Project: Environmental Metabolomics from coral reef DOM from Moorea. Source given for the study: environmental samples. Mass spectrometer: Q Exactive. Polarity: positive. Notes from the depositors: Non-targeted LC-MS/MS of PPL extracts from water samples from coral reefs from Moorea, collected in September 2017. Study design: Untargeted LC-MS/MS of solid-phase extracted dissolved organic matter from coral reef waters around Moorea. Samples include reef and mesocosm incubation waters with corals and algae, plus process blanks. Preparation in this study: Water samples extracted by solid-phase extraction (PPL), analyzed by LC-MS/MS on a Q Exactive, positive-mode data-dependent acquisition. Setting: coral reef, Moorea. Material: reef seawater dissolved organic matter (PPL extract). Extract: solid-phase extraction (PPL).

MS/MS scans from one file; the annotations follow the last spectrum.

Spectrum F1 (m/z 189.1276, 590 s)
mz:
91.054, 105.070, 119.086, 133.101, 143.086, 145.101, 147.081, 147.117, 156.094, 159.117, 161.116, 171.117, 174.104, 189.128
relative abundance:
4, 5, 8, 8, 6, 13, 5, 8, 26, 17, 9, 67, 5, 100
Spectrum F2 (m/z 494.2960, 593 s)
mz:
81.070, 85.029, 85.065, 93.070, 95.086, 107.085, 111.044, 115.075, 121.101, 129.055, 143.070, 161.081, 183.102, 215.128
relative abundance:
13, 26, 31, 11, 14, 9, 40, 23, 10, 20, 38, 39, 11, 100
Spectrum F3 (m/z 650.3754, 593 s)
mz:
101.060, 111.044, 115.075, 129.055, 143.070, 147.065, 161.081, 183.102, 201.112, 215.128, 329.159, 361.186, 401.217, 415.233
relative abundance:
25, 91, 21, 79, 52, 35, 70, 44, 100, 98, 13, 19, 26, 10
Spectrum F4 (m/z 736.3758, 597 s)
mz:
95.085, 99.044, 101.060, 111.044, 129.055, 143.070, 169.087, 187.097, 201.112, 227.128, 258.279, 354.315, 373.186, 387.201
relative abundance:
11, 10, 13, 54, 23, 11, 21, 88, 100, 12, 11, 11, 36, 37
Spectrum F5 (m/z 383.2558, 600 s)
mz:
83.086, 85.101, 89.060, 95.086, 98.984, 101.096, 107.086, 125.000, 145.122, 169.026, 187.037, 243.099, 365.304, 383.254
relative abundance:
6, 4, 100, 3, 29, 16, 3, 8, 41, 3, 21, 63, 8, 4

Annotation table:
F1 (189.1276): Composition C13H17O+; not identified further.
F2 (494.2960): Ion C23H44NO10+, likely [M+NH4]+ of C23H40O10; structure open.
F3 (650.3754): Ion C31H56NO13+, likely [M+NH4]+ of C31H52O13; structure open.
F4 (736.3758): Ion C34H58NO16+, likely [M+NH4]+ of C34H54O16; structure open.
F5 (383.2558): Fragments: 243.099 C8H20O6P+, 145.122 C8H17O2+, 89.060 C4H9O2+. Ion C18H40O6P+, likely [M+H]+ of C18H39O6P; structure open. Confidence 0.97.
